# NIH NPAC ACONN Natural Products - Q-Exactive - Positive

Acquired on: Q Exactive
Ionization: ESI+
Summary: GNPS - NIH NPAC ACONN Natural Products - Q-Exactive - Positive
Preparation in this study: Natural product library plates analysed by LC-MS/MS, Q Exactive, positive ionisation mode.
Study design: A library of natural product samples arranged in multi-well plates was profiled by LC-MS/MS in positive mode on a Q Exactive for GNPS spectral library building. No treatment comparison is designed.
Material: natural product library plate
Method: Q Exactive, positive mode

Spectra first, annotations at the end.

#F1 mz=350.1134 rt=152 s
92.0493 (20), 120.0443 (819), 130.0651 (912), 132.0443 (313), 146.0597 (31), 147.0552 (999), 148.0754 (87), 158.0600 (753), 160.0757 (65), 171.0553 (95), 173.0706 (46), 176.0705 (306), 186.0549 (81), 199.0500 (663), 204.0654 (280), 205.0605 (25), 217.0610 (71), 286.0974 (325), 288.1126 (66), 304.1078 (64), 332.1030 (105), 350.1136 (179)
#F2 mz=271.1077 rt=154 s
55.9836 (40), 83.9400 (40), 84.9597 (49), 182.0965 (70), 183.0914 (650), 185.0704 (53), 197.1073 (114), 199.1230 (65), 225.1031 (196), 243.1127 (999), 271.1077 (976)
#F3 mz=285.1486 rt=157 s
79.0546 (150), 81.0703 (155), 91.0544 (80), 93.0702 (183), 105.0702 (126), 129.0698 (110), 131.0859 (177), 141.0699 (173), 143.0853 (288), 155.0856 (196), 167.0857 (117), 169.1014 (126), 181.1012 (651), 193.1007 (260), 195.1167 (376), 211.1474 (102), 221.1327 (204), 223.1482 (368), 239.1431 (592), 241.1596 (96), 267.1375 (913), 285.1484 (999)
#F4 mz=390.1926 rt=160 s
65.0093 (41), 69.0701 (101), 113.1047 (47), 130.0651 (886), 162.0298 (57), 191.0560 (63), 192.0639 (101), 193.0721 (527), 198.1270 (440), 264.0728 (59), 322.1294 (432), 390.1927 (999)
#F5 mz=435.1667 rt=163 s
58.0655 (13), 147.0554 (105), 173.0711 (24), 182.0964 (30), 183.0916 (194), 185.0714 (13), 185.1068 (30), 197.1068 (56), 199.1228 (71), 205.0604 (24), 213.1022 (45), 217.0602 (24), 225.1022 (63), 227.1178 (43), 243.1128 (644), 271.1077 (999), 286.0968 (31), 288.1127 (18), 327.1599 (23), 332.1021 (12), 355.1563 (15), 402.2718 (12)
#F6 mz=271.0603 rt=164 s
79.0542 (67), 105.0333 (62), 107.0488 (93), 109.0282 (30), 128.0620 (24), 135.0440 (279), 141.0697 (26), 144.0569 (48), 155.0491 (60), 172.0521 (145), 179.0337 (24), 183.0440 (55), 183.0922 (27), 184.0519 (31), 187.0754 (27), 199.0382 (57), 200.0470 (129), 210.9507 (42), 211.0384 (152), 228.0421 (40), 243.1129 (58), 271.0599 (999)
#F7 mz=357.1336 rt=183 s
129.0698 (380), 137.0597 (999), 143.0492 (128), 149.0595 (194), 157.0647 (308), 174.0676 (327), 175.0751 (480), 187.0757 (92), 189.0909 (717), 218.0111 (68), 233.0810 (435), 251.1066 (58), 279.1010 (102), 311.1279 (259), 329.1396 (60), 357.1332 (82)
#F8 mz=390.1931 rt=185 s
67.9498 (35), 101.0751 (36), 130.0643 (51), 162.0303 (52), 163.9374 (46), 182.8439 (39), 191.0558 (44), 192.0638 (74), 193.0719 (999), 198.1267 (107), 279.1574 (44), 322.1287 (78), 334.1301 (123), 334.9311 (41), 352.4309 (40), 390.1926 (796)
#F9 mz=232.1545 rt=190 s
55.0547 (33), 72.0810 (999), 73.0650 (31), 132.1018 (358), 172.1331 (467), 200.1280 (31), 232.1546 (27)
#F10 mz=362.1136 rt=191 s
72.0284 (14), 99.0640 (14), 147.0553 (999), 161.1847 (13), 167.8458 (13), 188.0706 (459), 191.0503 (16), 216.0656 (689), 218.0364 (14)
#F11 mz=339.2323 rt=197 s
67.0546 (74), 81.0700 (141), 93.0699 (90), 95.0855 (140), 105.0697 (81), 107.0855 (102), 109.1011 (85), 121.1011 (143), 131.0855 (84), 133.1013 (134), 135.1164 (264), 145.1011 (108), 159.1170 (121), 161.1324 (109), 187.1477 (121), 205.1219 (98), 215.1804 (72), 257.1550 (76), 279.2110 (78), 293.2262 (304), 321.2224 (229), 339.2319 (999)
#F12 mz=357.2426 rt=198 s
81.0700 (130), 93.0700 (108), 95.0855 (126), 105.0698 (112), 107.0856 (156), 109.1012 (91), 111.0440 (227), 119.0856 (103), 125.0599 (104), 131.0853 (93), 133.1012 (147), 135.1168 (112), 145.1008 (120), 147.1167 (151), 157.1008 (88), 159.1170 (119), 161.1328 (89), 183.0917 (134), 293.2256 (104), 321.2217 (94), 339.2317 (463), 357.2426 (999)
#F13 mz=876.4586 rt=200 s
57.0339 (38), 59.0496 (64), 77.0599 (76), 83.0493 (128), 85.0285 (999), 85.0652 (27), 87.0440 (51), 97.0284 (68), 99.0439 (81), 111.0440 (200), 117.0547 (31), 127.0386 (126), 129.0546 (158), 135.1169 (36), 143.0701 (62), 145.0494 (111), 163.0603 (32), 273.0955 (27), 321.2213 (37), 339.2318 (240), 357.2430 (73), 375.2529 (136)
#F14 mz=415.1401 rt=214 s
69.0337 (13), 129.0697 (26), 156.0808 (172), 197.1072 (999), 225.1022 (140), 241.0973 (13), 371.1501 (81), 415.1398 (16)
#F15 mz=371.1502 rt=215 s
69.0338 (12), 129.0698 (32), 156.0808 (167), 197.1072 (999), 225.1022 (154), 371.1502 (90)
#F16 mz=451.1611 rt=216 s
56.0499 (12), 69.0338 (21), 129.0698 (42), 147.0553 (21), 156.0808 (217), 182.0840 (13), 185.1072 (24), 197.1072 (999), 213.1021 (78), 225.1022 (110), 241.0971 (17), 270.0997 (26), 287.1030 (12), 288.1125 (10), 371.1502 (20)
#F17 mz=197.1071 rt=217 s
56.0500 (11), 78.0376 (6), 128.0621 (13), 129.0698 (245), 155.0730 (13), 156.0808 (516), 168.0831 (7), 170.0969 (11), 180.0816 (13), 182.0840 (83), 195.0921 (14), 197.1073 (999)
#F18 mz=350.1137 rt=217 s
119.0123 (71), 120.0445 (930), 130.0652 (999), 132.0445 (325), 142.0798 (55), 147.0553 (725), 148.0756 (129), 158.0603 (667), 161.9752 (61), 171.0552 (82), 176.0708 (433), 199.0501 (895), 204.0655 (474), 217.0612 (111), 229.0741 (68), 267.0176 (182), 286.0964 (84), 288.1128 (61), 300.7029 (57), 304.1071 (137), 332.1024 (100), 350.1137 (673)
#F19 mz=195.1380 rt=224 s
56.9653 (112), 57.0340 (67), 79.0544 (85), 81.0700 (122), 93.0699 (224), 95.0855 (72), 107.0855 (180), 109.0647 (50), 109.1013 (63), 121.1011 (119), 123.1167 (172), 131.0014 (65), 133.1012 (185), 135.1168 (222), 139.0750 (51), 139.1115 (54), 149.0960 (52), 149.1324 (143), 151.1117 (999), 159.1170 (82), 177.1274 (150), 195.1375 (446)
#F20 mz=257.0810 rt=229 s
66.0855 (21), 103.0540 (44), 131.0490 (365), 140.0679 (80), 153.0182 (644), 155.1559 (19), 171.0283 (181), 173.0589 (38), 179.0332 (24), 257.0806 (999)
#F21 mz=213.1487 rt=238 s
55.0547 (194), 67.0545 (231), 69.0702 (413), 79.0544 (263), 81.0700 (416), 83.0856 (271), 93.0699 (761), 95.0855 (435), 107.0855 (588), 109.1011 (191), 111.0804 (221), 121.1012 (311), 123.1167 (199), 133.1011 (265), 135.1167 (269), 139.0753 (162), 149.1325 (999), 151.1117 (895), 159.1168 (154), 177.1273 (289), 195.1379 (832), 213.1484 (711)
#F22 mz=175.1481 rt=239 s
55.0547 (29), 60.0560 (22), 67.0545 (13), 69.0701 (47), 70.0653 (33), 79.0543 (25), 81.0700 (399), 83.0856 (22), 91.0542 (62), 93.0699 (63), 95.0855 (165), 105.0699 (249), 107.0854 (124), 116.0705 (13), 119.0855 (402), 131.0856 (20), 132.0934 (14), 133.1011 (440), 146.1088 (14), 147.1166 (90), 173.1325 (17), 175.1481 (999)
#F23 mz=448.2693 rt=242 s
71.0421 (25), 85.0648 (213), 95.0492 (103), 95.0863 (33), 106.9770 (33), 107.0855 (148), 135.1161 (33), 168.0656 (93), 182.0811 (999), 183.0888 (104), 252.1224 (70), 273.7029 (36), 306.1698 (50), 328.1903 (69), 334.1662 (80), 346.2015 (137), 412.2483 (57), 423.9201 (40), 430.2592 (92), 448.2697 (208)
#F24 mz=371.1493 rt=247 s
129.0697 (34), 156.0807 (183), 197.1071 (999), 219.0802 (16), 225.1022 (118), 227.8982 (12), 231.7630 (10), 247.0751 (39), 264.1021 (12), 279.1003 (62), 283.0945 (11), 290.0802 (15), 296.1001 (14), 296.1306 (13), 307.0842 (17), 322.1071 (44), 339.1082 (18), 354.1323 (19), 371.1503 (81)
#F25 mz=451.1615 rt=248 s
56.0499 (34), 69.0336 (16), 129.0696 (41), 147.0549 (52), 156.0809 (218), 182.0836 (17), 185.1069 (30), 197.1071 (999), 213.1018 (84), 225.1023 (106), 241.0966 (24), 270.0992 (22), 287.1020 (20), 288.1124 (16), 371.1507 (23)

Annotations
F1 (350.1134): Ion C19H16N3O4+, likely [M+H]+ of C19H15N3O4; structure open.
F2 (271.1077): Ion C15H15N2O3+, likely [M+H]+ of C15H14N2O3; structure open. Estimated probability 0.87.
F3 (285.1486): Ion formula C18H21O3+; adduct and structure open. Estimated probability 1.00.
F4 (390.1926): Ion C22H24N5O2+, likely [M+H]+ of C22H23N5O2; structure open.
Possible structures for C22H23N5O2 [M+H]+ (probability): Roquefortine C, C=CC(C)(C)C12CC3C(O)=NC(=Cc4cnc[nH]4)C(=O)N3C1Nc1ccccc12, p=0.35; CC(C)=CCn1cc(CC2NC(=O)C(=Cc3cnc[nH]3)NC2=O)c2ccccc21, p=0.10; other, p=0.55
F5 (435.1667): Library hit: Tryptoquivaline Q; C23H22N4O5; [M+H]+; CC1(C)NC2N(C1=O)c1ccccc1C2(O)CC(C(=O)O)n1cnc2ccccc2c1=O.
F6 (271.0603): Ion formula C15H11O5+; adduct and structure open. Estimated probability 0.99.
F7 (357.1336): Ion formula C20H21O6+; adduct and structure open. Estimated probability 1.00.
F8 (390.1931): Roquefortine C, C22H23N5O2, [M+H]+, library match (level 2). SMILES C=CC(C)(C)C12CC3C(=O)NC(=Cc4cnc[nH]4)C(=O)N3C1Nc1ccccc12
F9 (232.1545): C11H21NO4, seen as [M+H]+. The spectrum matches methyl 2-[(2-hydroxy-3-methylbutanoyl)amino]-3-methylbutanoate [IIN-based: Match], COC(=O)C(NC(=O)C(O)C(C)C)C(C)C (MSI level 2).
F10 (362.1136): Ion formula probably C20H16N3O4+. Estimated probability 0.79.
F11 (339.2323): Ion formula C23H31O2+; adduct and structure open. Estimated probability 0.98. May be an in-source fragment of F12.
F12 (357.2426): Level 3: related to the [M+H]+ ion of 9-acetyl-17-hydroxy-10,14-dimethyl-20-oxahexacyclo[11.9.0.0<2,10>.0<4,9>.0<14, 19>.0<19,21>]docosane, CC(=O)C12CCCCC1CC1C3CC4OC45CC(O)CCC5(C)C3CCC12C, with -C2H6 (-30.0470 Da). So [M+H]+ of C23H32O3. Treat the relationship as a lead only.
F13 (876.4586): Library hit: Thevetin B; C42H66O18; [M+NH4]+; C1(OCC2OC(OC3C(C)OC(OC4CCC5(C)C(CCC6C5CCC5(C)C(C7=CC(=O)OC7)CCC65O)C4)C(O)C3OC)C(O)C(O)C2O)OC(CO)C(O)C(O)C1O. A positional isomer or stereoisomer could give the same spectrum.
F14 (415.1401): Ion formula C23H19N4O4+; adduct and structure open. Estimated probability 1.00.
F15 (371.1502): Ion formula C22H19N4O2+; adduct and structure open.
F16 (451.1611): Level 3: C23H22N4O6 | [M+H]+ | CC1(C)C(=O)N2c3ccccc3C(O)(CC(C(=O)O)n3cnc4ccccc4c3=O)C2N1O or isomer
F17 (197.1071): Ion formula C13H13N2+; adduct and structure open. Estimated probability 0.99.
F18 (350.1137): Ion C19H16N3O4+, likely [M+H]+ of C19H15N3O4; structure open. Estimated probability 0.96.
F19 (195.1380): Ion formula C12H19O2+; adduct and structure open.
F20 (257.0810): Putatively Pinocembrin (C15H12O4, [M+H]+): O=C1CC(c2ccccc2)Oc2cc(O)cc(O)c21
F21 (213.1487): Ion formula C12H21O3+; adduct and structure open. Estimated probability 0.99.
F22 (175.1481): Ion formula C13H19+; adduct and structure open. Estimated probability 1.00.
F23 (448.2693): Ion C25H38NO6+, likely [M+H]+ of C25H37NO6; structure open.
F24 (371.1493): Ion formula C22H19N4O2+; adduct and structure open. Estimated probability 0.99.
F25 (451.1615): C23H22N4O6, [M+H]+: CC1(C)C(=O)N2c3ccccc3C(O)(CC(C(=O)O)n3cnc4ccccc4c3=O)C2N1O or an isomer (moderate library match).
